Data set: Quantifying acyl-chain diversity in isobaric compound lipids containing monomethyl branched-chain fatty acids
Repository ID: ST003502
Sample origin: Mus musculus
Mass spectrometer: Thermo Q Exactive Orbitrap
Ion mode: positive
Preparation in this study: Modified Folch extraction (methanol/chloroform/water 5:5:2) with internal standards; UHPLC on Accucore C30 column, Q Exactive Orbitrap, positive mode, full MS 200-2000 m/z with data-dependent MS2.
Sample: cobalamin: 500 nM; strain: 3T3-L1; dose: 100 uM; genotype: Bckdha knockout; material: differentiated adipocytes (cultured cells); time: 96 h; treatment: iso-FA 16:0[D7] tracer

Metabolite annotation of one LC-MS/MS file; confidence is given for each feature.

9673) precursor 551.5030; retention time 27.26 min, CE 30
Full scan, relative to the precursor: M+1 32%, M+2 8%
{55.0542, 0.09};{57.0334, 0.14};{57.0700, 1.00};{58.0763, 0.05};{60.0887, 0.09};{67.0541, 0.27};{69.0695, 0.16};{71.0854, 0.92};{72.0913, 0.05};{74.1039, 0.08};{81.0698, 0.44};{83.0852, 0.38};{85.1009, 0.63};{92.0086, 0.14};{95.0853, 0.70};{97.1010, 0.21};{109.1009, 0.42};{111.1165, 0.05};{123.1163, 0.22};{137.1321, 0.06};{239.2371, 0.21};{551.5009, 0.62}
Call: The ion is C35H67O4+. Confidence 1.00.
Peaks: 55.0542 = C4H7+ | 57.0334 = C3H5O+ | 57.0700 = C4H9+ | 67.0541 = C5H7+ | 69.0695 = C5H9+ | 71.0854 = C5H11+ | 81.0698 = C6H9+ | 83.0852 = C6H11+ | 85.1009 = C6H13+ | 95.0853 = C7H11+ | 97.1010 = C7H13+ | 109.1009 = C8H13+ | 111.1165 = C8H15+ | 123.1163 = C9H15+ | 137.1321 = C10H17+ | 239.2371 = C16H31O+ | 551.5009 = C35H67O4+ precursor

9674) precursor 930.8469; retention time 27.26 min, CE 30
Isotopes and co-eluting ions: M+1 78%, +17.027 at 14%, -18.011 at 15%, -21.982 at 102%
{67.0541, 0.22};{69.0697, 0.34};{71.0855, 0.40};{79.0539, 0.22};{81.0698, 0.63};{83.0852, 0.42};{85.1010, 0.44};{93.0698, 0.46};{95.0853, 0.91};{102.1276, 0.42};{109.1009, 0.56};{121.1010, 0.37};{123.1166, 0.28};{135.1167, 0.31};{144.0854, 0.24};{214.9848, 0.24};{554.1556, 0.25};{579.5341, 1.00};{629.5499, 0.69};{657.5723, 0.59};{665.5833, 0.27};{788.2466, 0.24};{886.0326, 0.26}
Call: The ion is C59H112NO6+. Confidence 0.99.
Peaks: 67.0541 = C5H7+ | 69.0697 = C5H9+ | 71.0855 = C5H11+ | 79.0539 = C6H7+ | 81.0698 = C6H9+ | 83.0852 = C6H11+ | 85.1010 = C6H13+ | 93.0698 = C7H9+ | 95.0853 = C7H11+ | 109.1009 = C8H13+ | 121.1010 = C9H13+ | 123.1166 = C9H15+ | 135.1167 = C10H15+ | 579.5341 = C37H71O4+ | 629.5499 = C41H73O4+

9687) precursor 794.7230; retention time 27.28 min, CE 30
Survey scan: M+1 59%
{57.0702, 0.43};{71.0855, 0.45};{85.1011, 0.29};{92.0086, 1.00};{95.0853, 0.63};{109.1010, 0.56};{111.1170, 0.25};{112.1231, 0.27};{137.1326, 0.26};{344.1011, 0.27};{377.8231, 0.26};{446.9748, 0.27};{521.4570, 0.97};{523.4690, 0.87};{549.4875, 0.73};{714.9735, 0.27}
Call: triacylglycerol; TG 46:1; C49H92O6; [M+NH4]+.
Peaks: 57.0702 = C4H9+ | 71.0855 = C5H11+ | 85.1011 = C6H13+ | 95.0853 = C7H11+ | 109.1010 = C8H13+ | 111.1170 = C8H15+ | 137.1326 = C10H17+ | 523.4690 = C33H63O4+ | 549.4875 = C35H65O4+

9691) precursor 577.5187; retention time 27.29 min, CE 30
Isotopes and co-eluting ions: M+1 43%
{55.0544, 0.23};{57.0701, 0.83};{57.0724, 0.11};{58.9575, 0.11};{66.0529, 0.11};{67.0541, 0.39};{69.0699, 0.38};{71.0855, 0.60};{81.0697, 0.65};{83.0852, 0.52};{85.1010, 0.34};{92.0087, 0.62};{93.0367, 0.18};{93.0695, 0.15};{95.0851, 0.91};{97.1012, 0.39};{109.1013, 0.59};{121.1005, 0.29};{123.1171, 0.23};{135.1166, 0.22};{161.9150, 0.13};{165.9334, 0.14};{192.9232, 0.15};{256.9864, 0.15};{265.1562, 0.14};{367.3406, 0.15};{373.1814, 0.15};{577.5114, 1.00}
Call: Unknown.

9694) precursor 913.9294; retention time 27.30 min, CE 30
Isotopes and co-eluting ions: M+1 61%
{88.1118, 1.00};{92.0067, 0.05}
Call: Not annotated.

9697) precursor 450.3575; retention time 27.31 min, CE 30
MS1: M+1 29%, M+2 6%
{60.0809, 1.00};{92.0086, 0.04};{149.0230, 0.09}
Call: The ion is C27H48NO4+. Confidence 0.97.
Peaks: 60.0809 = C3H10N+ | 149.0230 = C8H5O3+

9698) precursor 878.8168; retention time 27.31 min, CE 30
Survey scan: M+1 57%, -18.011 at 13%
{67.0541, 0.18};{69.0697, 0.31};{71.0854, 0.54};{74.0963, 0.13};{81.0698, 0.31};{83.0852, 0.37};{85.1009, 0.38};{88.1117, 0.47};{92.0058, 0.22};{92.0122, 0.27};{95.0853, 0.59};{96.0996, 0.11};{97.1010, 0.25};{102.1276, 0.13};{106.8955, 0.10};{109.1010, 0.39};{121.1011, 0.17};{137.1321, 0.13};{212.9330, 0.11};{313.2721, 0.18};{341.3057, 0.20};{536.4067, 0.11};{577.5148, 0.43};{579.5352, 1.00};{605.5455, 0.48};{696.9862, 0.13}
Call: The ion is C55H108NO6+. Confidence 0.99.
Peaks: 67.0541 = C5H7+ | 69.0697 = C5H9+ | 71.0854 = C5H11+ | 81.0698 = C6H9+ | 83.0852 = C6H11+ | 85.1009 = C6H13+ | 95.0853 = C7H11+ | 97.1010 = C7H13+ | 109.1010 = C8H13+ | 121.1011 = C9H13+ | 137.1321 = C10H17+ | 313.2721 = C19H37O3+ | 341.3057 = C24H39N+• | 579.5352 = C37H71O4+

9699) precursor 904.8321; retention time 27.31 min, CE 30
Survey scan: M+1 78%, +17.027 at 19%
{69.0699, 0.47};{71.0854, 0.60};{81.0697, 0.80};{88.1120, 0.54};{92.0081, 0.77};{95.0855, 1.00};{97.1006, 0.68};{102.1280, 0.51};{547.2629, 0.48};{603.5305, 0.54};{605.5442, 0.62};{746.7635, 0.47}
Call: The ion is C57H110NO6+. Confidence 1.00.
Peaks: 69.0699 = C5H9+ | 71.0854 = C5H11+ | 81.0697 = C6H9+ | 95.0855 = C7H11+ | 97.1006 = C7H13+ | 746.7635 = C54H98+•

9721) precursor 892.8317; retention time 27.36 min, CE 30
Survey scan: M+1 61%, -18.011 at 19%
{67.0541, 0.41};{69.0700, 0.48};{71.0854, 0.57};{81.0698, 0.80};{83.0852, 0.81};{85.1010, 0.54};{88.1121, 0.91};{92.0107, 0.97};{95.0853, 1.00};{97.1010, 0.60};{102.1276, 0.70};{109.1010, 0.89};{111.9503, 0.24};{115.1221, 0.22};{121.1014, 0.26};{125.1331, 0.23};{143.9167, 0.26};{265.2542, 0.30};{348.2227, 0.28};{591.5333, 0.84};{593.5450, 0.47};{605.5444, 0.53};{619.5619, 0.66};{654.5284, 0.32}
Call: The ion is C56H110NO6+. Class: Glycerolipids. Confidence 1.00.
Peaks: 67.0541 = C5H7+ | 69.0700 = C5H9+ | 71.0854 = C5H11+ | 81.0698 = C6H9+ | 83.0852 = C6H11+ | 85.1010 = C6H13+ | 95.0853 = C7H11+ | 97.1010 = C7H13+ | 109.1010 = C8H13+ | 121.1014 = C9H13+ | 125.1331 = C9H17+ | 591.5333 = C38H71O4+

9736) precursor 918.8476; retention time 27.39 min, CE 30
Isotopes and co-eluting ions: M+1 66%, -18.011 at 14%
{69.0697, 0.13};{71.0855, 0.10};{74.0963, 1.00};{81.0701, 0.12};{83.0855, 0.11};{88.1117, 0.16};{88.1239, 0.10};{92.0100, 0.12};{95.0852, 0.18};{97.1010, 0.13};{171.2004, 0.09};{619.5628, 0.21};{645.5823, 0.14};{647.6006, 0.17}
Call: The ion is C58H112NO6+. Class: Glycerolipids. Confidence 0.99.
Peaks: 69.0697 = C5H9+ | 71.0855 = C5H11+ | 81.0701 = C6H9+ | 83.0855 = C6H11+ | 95.0852 = C7H11+ | 97.1010 = C7H13+ | 619.5628 = C40H75O4+ | 645.5823 = C42H77O4+

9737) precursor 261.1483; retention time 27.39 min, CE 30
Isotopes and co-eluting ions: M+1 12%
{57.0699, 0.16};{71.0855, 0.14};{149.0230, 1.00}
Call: The ion is C16H21O3+. Confidence 1.00.
Peaks: 57.0699 = C4H9+ | 71.0855 = C5H11+ (C11H10O3 lost) | 149.0230 = C8H5O3+ (C8H16 lost)

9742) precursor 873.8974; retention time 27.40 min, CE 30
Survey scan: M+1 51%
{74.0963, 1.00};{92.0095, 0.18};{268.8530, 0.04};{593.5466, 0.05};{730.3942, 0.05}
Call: Not annotated.

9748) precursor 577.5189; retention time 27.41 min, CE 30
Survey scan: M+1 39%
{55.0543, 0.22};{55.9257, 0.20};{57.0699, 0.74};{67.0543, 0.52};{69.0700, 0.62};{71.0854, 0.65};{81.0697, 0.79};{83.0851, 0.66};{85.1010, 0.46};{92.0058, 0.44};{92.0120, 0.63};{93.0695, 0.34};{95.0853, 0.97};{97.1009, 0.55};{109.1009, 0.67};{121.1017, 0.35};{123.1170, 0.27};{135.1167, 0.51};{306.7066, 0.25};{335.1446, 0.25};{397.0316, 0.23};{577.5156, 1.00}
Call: The ion is C37H69O4+. Confidence 1.00.
Peaks: 55.0543 = C4H7+ | 57.0699 = C4H9+ | 67.0543 = C5H7+ | 69.0700 = C5H9+ | 71.0854 = C5H11+ | 81.0697 = C6H9+ | 83.0851 = C6H11+ | 85.1010 = C6H13+ | 93.0695 = C7H9+ | 95.0853 = C7H11+ | 97.1009 = C7H13+ | 109.1009 = C8H13+ | 121.1017 = C9H13+ | 123.1170 = C9H15+ | 135.1167 = C10H15+ | 577.5156 = C37H69O4+ precursor

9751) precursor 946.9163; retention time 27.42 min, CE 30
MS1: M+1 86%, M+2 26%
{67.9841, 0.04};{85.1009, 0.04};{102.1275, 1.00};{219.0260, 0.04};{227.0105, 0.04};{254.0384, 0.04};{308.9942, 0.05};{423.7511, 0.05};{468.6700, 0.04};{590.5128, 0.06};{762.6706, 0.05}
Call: No annotation.

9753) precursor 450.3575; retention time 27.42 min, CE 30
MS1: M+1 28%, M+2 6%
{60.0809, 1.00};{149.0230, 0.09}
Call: The ion is C27H48NO4+. Confidence 0.97.
Peaks: 60.0809 = C3H10N+ | 149.0230 = C8H5O3+

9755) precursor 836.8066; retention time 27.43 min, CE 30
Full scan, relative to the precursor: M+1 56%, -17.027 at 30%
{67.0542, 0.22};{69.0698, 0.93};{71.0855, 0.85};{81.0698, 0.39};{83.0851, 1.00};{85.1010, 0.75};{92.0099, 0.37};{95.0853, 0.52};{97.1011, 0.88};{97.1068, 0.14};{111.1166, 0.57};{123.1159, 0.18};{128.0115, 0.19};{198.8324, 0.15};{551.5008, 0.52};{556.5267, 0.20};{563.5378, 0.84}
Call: The ion is C53H106NO5+. Class: Glycerolipids. Confidence 1.00.
Peaks: 67.0542 = C5H7+ | 69.0698 = C5H9+ | 71.0855 = C5H11+ | 81.0698 = C6H9+ | 83.0851 = C6H11+ | 85.1010 = C6H13+ | 95.0853 = C7H11+ | 97.1011 = C7H13+ | 111.1166 = C8H15+ | 123.1159 = C9H15+ | 551.5008 = C35H67O4+ | 556.5267 = C34H70NO4+ | 563.5378 = C37H71O3+

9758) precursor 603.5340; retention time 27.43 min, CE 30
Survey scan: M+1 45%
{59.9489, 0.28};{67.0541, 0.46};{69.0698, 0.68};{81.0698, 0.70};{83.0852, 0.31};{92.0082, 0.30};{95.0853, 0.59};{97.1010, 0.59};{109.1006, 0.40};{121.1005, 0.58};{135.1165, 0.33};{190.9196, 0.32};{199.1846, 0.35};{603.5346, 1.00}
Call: The ion is C39H71O4+. Class: Glycerolipids. Confidence 0.99.
Peaks: 67.0541 = C5H7+ | 69.0698 = C5H9+ | 81.0698 = C6H9+ | 83.0852 = C6H11+ | 95.0853 = C7H11+ | 97.1010 = C7H13+ | 109.1006 = C8H13+ | 121.1005 = C9H13+ | 135.1165 = C10H15+ | 603.5346 = C39H71O4+ precursor

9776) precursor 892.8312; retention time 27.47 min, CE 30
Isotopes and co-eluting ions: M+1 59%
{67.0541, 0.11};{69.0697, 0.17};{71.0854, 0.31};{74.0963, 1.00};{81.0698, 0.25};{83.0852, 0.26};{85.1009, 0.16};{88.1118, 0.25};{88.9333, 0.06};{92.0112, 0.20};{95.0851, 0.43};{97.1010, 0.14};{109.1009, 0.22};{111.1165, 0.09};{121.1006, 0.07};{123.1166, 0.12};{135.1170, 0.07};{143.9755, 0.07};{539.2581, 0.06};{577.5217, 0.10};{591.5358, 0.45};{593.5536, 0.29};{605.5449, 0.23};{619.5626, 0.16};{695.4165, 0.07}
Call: The ion is C56H110NO6+. Confidence 0.99.
Peaks: 67.0541 = C5H7+ | 69.0697 = C5H9+ | 71.0854 = C5H11+ | 81.0698 = C6H9+ | 83.0852 = C6H11+ | 85.1009 = C6H13+ | 95.0851 = C7H11+ | 97.1010 = C7H13+ | 109.1009 = C8H13+ | 111.1165 = C8H15+ | 121.1006 = C9H13+ | 123.1166 = C9H15+ | 135.1170 = C10H15+ | 619.5626 = C40H75O4+

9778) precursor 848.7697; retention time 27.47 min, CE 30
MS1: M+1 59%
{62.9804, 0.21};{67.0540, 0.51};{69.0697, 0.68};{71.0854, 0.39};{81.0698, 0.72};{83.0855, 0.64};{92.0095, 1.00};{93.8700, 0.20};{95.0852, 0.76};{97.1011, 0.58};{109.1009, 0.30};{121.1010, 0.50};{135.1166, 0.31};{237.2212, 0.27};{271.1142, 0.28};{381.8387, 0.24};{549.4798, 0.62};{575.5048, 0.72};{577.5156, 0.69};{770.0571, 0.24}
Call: Tentative composition C53H102NO6+.
Peaks: 67.0540 = C5H7+ | 69.0697 = C5H9+ | 71.0854 = C5H11+ | 81.0698 = C6H9+ | 83.0855 = C6H11+ | 95.0852 = C7H11+ | 97.1011 = C7H13+ | 109.1009 = C8H13+ | 121.1010 = C9H13+ | 135.1166 = C10H15+ | 237.2212 = C16H29O+

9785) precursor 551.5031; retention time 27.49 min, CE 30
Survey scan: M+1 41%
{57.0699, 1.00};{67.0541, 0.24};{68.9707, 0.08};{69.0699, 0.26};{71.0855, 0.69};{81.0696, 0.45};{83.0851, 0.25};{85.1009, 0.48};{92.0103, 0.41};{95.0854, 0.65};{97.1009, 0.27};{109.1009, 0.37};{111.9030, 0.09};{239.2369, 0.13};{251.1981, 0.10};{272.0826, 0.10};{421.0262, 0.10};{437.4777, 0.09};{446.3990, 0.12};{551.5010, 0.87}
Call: The ion is C35H67O4+. Confidence 1.00.
Peaks: 57.0699 = C4H9+ | 67.0541 = C5H7+ | 69.0699 = C5H9+ | 71.0855 = C5H11+ | 81.0696 = C6H9+ | 83.0851 = C6H11+ | 85.1009 = C6H13+ | 95.0854 = C7H11+ | 97.1009 = C7H13+ | 109.1009 = C8H13+ | 239.2369 = C16H31O+ | 551.5010 = C35H67O4+ precursor

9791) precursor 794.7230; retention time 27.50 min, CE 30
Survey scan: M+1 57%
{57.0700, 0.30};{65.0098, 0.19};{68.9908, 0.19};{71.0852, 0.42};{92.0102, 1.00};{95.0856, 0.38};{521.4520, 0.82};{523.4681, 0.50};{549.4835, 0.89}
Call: triacylglycerol; TG 46:1; C49H92O6; [M+NH4]+.
Peaks: 57.0700 = C4H9+ | 71.0852 = C5H11+ | 95.0856 = C7H11+

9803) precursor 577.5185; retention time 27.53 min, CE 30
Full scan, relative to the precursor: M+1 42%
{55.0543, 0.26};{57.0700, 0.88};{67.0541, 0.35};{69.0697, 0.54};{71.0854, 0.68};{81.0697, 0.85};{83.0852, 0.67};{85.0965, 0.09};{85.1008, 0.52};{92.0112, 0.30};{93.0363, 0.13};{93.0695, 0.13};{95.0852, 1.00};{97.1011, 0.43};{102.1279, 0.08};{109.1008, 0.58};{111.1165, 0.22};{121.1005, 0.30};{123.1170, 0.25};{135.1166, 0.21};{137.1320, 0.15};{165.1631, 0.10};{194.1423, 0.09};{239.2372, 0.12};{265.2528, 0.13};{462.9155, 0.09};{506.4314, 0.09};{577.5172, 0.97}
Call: The ion is C37H69O4+. Confidence 1.00. May be an in-source fragment of 9778.
Peaks: 55.0543 = C4H7+ | 57.0700 = C4H9+ | 67.0541 = C5H7+ | 69.0697 = C5H9+ | 71.0854 = C5H11+ | 81.0697 = C6H9+ | 83.0852 = C6H11+ | 85.1008 = C6H13+ | 93.0695 = C7H9+ | 95.0852 = C7H11+ | 97.1011 = C7H13+ | 109.1008 = C8H13+ | 111.1165 = C8H15+ | 121.1005 = C9H13+ | 123.1170 = C9H15+ | 135.1166 = C10H15+ | 137.1320 = C10H17+ | 165.1631 = C12H21+ | 239.2372 = C16H31O+ | 265.2528 = C18H33O+ | 577.5172 = C37H69O4+ precursor
